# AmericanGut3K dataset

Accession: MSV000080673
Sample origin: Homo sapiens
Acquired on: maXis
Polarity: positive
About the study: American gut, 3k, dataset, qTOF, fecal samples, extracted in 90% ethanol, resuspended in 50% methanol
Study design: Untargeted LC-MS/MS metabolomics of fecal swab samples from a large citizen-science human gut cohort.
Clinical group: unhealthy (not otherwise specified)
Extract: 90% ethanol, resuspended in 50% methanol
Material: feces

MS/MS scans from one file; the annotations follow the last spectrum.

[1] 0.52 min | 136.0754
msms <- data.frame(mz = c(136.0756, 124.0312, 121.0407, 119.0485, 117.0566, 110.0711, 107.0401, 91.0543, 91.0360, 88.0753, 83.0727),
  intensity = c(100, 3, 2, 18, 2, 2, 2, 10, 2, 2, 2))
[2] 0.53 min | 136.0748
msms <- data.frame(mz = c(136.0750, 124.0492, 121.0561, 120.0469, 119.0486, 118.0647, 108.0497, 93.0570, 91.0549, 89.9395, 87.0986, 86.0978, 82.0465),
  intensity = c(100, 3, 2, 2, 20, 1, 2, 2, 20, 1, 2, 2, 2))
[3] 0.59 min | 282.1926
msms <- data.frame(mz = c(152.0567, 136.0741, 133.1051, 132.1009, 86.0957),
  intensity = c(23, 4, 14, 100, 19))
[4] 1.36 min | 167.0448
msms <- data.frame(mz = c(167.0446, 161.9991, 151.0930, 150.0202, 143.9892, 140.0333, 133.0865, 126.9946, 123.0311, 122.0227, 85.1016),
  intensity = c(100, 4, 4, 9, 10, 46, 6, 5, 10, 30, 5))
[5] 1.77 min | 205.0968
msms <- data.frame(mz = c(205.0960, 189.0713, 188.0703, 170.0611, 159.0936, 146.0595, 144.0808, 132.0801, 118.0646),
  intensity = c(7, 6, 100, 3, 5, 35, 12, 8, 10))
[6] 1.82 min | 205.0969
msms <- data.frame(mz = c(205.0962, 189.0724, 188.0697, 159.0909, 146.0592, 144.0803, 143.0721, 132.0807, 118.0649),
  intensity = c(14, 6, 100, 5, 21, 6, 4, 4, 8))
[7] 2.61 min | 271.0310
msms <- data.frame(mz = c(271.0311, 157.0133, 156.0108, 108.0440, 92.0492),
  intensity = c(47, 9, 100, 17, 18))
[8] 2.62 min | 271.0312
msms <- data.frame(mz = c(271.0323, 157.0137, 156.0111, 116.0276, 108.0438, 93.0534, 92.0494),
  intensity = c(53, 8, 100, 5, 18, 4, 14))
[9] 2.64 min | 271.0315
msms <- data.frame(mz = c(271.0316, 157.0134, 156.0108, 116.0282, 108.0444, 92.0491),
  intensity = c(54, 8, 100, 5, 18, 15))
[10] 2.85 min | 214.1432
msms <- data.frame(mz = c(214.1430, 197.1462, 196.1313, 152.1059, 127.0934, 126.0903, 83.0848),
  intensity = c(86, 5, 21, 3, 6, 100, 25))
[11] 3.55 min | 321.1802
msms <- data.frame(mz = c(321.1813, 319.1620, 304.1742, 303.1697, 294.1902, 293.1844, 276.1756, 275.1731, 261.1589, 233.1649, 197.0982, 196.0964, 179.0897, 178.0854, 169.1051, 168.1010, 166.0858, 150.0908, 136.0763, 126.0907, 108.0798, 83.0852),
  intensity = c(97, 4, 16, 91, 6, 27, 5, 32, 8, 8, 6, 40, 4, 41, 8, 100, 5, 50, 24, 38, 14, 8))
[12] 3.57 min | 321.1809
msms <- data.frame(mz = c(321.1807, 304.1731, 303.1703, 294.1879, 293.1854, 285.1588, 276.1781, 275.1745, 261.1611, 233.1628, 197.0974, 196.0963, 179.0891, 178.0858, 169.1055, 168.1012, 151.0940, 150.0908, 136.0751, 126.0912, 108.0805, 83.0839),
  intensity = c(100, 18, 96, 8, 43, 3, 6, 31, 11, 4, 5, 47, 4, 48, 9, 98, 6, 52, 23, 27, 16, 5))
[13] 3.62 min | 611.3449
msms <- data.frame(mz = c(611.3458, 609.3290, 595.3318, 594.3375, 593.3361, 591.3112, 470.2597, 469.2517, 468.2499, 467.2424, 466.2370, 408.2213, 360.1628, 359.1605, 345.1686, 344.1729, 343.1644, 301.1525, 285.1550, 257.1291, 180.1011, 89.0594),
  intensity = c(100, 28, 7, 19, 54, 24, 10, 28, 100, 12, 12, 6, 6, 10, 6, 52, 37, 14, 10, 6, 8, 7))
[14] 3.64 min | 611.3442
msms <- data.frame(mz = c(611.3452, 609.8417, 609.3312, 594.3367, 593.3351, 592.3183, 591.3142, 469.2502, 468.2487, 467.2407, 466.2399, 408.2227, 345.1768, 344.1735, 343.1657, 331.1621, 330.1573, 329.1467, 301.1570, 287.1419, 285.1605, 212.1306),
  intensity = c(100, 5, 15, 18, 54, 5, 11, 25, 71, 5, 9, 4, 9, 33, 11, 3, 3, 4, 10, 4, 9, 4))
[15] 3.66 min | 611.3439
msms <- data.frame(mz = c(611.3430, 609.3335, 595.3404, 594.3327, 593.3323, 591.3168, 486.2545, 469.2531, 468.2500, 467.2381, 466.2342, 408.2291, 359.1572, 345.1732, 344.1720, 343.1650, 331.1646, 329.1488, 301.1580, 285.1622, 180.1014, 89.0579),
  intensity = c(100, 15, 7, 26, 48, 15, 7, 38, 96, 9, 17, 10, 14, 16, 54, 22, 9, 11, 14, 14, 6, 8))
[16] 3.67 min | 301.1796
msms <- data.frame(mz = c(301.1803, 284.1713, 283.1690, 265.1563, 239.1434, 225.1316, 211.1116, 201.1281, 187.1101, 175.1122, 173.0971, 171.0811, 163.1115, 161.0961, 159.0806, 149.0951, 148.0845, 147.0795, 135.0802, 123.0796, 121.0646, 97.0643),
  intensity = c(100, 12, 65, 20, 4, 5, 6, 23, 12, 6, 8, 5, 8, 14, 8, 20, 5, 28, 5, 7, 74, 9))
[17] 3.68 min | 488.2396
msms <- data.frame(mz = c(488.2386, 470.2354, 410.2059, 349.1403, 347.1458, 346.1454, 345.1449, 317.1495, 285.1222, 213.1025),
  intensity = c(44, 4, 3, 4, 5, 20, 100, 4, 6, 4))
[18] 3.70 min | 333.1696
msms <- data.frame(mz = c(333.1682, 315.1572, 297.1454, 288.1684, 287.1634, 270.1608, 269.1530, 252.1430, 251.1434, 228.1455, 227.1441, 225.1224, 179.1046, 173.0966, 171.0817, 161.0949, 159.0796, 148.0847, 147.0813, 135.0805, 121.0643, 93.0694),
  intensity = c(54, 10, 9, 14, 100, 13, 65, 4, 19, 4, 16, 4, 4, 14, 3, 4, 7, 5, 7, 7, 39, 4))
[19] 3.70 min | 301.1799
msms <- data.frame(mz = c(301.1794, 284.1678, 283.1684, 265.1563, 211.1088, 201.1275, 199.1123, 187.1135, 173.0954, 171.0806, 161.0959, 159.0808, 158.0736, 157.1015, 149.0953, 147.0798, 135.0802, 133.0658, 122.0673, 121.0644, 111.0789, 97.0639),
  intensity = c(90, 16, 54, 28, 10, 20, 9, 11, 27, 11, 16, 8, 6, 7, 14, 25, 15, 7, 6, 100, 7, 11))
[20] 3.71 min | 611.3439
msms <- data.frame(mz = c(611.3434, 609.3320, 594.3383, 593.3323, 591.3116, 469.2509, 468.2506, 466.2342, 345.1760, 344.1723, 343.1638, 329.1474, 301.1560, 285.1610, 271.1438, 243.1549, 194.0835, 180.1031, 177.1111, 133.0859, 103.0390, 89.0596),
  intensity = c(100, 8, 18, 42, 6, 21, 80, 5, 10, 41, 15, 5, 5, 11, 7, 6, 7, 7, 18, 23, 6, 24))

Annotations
1 (136.0754): The ion is C8H10NO+. Possibly formed in the source.
Assigned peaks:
m/z 136.0756 precursor
m/z 119.0485 C8H7O+ (loss of NH3)
m/z 117.0566 C8H7N+•
m/z 91.0543 C7H7+ (loss of CH3NO)
2 (136.0748): The ion is C8H10NO+. Possibly formed in the source. Confidence 1.00.
Assigned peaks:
m/z 136.0750 precursor
m/z 119.0486 C8H7O+ (loss of NH3)
m/z 118.0647 C8H8N+ (loss of H2O)
m/z 91.0549 C7H7+ (loss of CH3NO)
3 (282.1926): C12H28NO6+; most likely C12H27NO6 as [M+H]+. No structure assigned. Confidence 0.95.
Possible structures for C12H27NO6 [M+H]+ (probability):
OCCOCCOCCOCCN(CCO)CCO (0.12)
OCCOCCNCCOCCOCCOCCO (0.06)
something else (0.82)
Assigned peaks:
m/z 136.0741 C8H10NO+
m/z 132.1009 C6H14NO2+
m/z 86.0957 C5H12N+
4 (167.0448): C7H7N2O3+; most likely C7H6N2O3 as [M+H]+. No structure assigned. Confidence 0.94.
Possible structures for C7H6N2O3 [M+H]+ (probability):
6-carbamoylpyridine-2-carboxylic acid, NC(=O)c1cccc(C(=O)O)n1 (0.26)
6-carbamoylpyridine-3-carboxylic acid, NC(=O)c1ccc(C(=O)O)cn1 (0.04)
something else (0.70)
Assigned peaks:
m/z 167.0446 precursor
m/z 140.0333 C6H6NO3+ (loss of HCN)
m/z 123.0311 C6H5NO2+•
m/z 122.0227 C6H4NO2+ (loss of CH3NO)
5 (205.0968): Tryptophan, C11H12N2O2, [M+H]+, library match (level 2). SMILES c12ccccc1c(CC(N)C(=O)O)c[nH]2 The isomer O=C(O)CNCc1c[nH]c2ccccc12 fits about as well. Compound class: Indoles and derivatives.
Assigned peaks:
m/z 205.0960 precursor
m/z 188.0703 C11H10NO2+ (loss of NH3)
m/z 146.0595 C9H8NO+ (loss of C2H5NO)
m/z 144.0808 C10H10N+ (loss of CH3NO2)
m/z 132.0801 C9H10N+ (loss of C2H3NO2)
m/z 118.0646 C8H8N+ (loss of C3H5NO2)
6 (205.0969): Tryptophan, C11H12N2O2, [M+H]+, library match (level 2). SMILES NC(Cc1c[nH]c2ccccc12)C(=O)O Ambiguous: O=C(O)CNCc1c[nH]c2ccccc12 fits too. (Indoles and derivatives).
Assigned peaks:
m/z 205.0962 precursor
m/z 188.0697 C11H10NO2+ (loss of NH3)
m/z 159.0909 C10H11N2+ (loss of CH2O2)
m/z 146.0592 C9H8NO+ (loss of C2H5NO)
m/z 144.0803 C10H10N+ (loss of CH3NO2)
m/z 132.0807 C9H10N+ (loss of C2H3NO2)
m/z 118.0649 C8H8N+ (loss of C3H5NO2)
7 (271.0310): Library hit: sulfamethizole; C9H10N4O2S2; [M+H]+; Cc1nnc(NS(=O)(=O)c2ccc(N)cc2)s1. Class: Benzenoids / Benzene and substituted derivatives.
Assigned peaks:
m/z 271.0311 precursor
m/z 156.0108 C6H6NO2S+ (piece *S(=O)(=O)c1ccc(N)cc1)
m/z 108.0440 C6H6NO+
m/z 92.0492 C6H6N+ (piece *c1ccc(N)cc1)
8 (271.0312): Level 2: sulfamethizole | C9H10N4O2S2 | [M+H]+ | c1cc(N)ccc1S(=O)(=O)Nc1nnc(C)s1. Compound class: Benzenoids > Benzene and substituted derivatives.
Assigned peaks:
m/z 271.0323 precursor
m/z 156.0111 C6H6NO2S+ (piece *S(=O)(=O)c1ccc(N)cc1)
m/z 116.0276 C3H6N3S+
m/z 108.0438 C6H6NO+
m/z 92.0494 C6H6N+ (piece *c1ccc(N)cc1)
9 (271.0315): C9H10N4O2S2, seen as [M+H]+. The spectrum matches sulfamethizole, Cc1nnc(NS(=O)(=O)c2ccc(N)cc2)s1 (MSI level 2). Compound class: Benzene and substituted derivatives.
Assigned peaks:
m/z 271.0316 precursor
m/z 156.0108 C6H6NO2S+ (piece *S(=O)(=O)c1ccc(N)cc1)
m/z 108.0444 C6H6NO+
m/z 92.0491 C6H6N+ (piece *c1ccc(N)cc1)
10 (214.1432): The ion is C11H20NO3+. Confidence 1.00.
Assigned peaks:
m/z 214.1430 precursor
m/z 196.1313 C11H18NO2+ (loss of H2O)
m/z 126.0903 C7H12NO+ (loss of C4H8O2)
m/z 83.0848 C6H11+
11 (321.1802): C17H25N2O4+; most likely C17H24N2O4 as [M+H]+. No structure assigned. Confidence 0.91.
Assigned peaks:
m/z 321.1813 precursor
m/z 303.1697 C17H23N2O3+ (loss of H2O)
m/z 293.1844 C16H25N2O3+ (loss of CO)
m/z 275.1731 C16H23N2O2+ (loss of CH2O2)
m/z 261.1589 C15H21N2O2+ (loss of C2H4O2)
m/z 233.1649 C14H21N2O+ (loss of C3H4O3)
m/z 196.0964 C10H14NO3+
m/z 178.0854 C10H12NO2+
m/z 168.1010 C9H14NO2+
m/z 166.0858 C9H12NO2+
m/z 150.0908 C9H12NO+
m/z 126.0907 C7H12NO+
m/z 108.0798 C7H10N+
m/z 83.0852 C6H11+
12 (321.1809): C17H25N2O4+; most likely C17H24N2O4 as [M+H]+. No structure assigned. Confidence 0.91.
Assigned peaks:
m/z 321.1807 precursor
m/z 303.1703 C17H23N2O3+ (loss of H2O)
m/z 293.1854 C16H25N2O3+ (loss of CO)
m/z 275.1745 C16H23N2O2+ (loss of CH2O2)
m/z 233.1628 C14H21N2O+ (loss of C3H4O3)
m/z 196.0963 C10H14NO3+
m/z 178.0858 C10H12NO2+
m/z 168.1012 C9H14NO2+
m/z 150.0908 C9H12NO+
m/z 136.0751 C8H10NO+
m/z 126.0912 C7H12NO+
m/z 108.0805 C7H10N+
13 (611.3449): C33H47N4O7+; most likely C33H46N4O7 as [M+H]+. No structure assigned. Class: Tetrapyrroles and derivatives. Confidence 0.94.
Possible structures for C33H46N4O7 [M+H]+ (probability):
CCC1C(C=C2NC(Cc3[nH]c(CC4NC(=O)C(C(C)O)=C4C)c(C)c3CCC(=O)O)=C(CCC(=O)O)C2C)NC(=O)C1C (0.06)
CC=C1C(O)NC(Cc2[nH]c(C=c3[nH]c(=C(O)C4NC(=O)C(C)C4CC)c(C)c3CCC(=O)O)c(CCC(=O)O)c2C)C1C (0.06)
something else (0.88)
Assigned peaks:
m/z 611.3458 precursor
m/z 467.2424 C28H35O6+
m/z 466.2370 C31H32NO3+
m/z 344.1729 C22H22N3O+
m/z 343.1644 C19H23N2O4+
m/z 301.1525 C17H21N2O3+
m/z 285.1550 C12H21N4O4+
m/z 257.1291 C15H17N2O2+
m/z 180.1011 C10H14NO2+
14 (611.3442): C33H47N4O7+; most likely C33H46N4O7 as [M+H]+. No structure assigned. Class: Tetrapyrroles and derivatives.
Possible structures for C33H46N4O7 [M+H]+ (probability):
CCC1C(C=C2NC(Cc3[nH]c(CC4NC(=O)C(C(C)O)=C4C)c(C)c3CCC(=O)O)=C(CCC(=O)O)C2C)NC(=O)C1C (0.06)
CC=C1C(O)NC(Cc2[nH]c(C=c3[nH]c(=C(O)C4NC(=O)C(C)C4CC)c(C)c3CCC(=O)O)c(CCC(=O)O)c2C)C1C (0.06)
something else (0.88)
Assigned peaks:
m/z 611.3452 precursor
m/z 467.2407 C28H35O6+
m/z 466.2399 C22H34N4O7+•
m/z 344.1735 C22H22N3O+
m/z 331.1621 C18H23N2O4+
m/z 330.1573 C21H20N3O+
m/z 329.1467 C18H21N2O4+
m/z 301.1570 C22H21O+
m/z 287.1419 C21H19O+
m/z 285.1605 C17H21N2O2+
15 (611.3439): C33H47N4O7+; most likely C33H46N4O7 as [M+H]+. No structure assigned. Class: Tetrapyrroles and derivatives. Confidence 0.95.
Possible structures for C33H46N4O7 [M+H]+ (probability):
CCC1C(C=C2NC(Cc3[nH]c(CC4NC(=O)C(C(C)O)=C4C)c(C)c3CCC(=O)O)=C(CCC(=O)O)C2C)NC(=O)C1C (0.06)
CC=C1C(O)NC(Cc2[nH]c(C=c3[nH]c(=C(O)C4NC(=O)C(C)C4CC)c(C)c3CCC(=O)O)c(CCC(=O)O)c2C)C1C (0.06)
something else (0.88)
Assigned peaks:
m/z 611.3430 precursor
m/z 593.3323 C33H45N4O6+ (loss of H2O)
m/z 467.2381 C28H35O6+
m/z 359.1572 C19H23N2O5+
m/z 344.1720 C19H24N2O4+•
m/z 343.1650 C19H23N2O4+
m/z 331.1646 C18H23N2O4+
m/z 329.1488 C18H21N2O4+
m/z 301.1580 C22H21O+
m/z 285.1622 C22H21+
m/z 180.1014 C10H14NO2+
16 (301.1796): The ion is C19H25O3+. Class: Steroids and steroid derivatives. Confidence 1.00.
Assigned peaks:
m/z 301.1803 precursor
m/z 283.1690 C19H23O2+ (loss of H2O)
m/z 265.1563 C19H21O+ (loss of 2 H2O)
m/z 239.1434 C17H19O+ (loss of C2H6O2)
m/z 211.1116 C15H15O+ (loss of C4H10O2)
m/z 187.1101 C13H15O+
m/z 163.1115 C11H15O+
m/z 161.0961 C11H13O+
m/z 159.0806 C11H11O+
m/z 149.0951 C10H13O+
m/z 147.0795 C10H11O+
m/z 135.0802 C9H11O+
m/z 123.0796 C8H11O+
m/z 121.0646 C8H9O+
m/z 97.0643 C6H9O+
17 (488.2396): The ion is C25H34N3O7+.
Assigned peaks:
m/z 488.2386 precursor
m/z 285.1222 C16H17N2O3+
m/z 213.1025 C13H13N2O+
18 (333.1696): C19H25O5+; most likely C19H24O5 as [M+H]+. No structure assigned. Confidence 0.98.
Assigned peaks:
m/z 333.1682 precursor
m/z 315.1572 C19H23O4+ (loss of H2O)
m/z 287.1634 C18H23O3+ (loss of CH2O2)
m/z 270.1608 C18H22O2+•
m/z 269.1530 C18H21O2+ (loss of CH2O2 + H2O)
m/z 251.1434 C18H19O+ (loss of CH6O4)
m/z 161.0949 C11H13O+
m/z 159.0796 C11H11O+
m/z 135.0805 C9H11O+
m/z 121.0643 C8H9O+
m/z 93.0694 C7H9+
19 (301.1799): The ion is C19H25O3+. Class: Steroids and steroid derivatives.
Assigned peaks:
m/z 301.1794 precursor
m/z 283.1684 C19H23O2+ (loss of H2O)
m/z 265.1563 C19H21O+ (loss of 2 H2O)
m/z 201.1275 C14H17O+
m/z 173.0954 C12H13O+
m/z 171.0806 C12H11O+
m/z 161.0959 C11H13O+
m/z 159.0808 C11H11O+
m/z 157.1015 C12H13+
m/z 149.0953 C10H13O+
m/z 147.0798 C10H11O+
m/z 135.0802 C9H11O+
m/z 121.0644 C8H9O+
m/z 97.0639 C6H9O+
20 (611.3439): C33H47N4O7+; most likely C33H46N4O7 as [M+H]+. No structure assigned. Class: Tetrapyrroles and derivatives.
Assigned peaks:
m/z 611.3434 precursor
m/z 593.3323 C33H45N4O6+ (loss of H2O)
m/z 468.2506 C31H34NO3+
m/z 343.1638 C19H23N2O4+
m/z 329.1474 C18H21N2O4+
m/z 285.1610 C22H21+
m/z 271.1438 C16H19N2O2+
m/z 103.0390 C4H7O3+
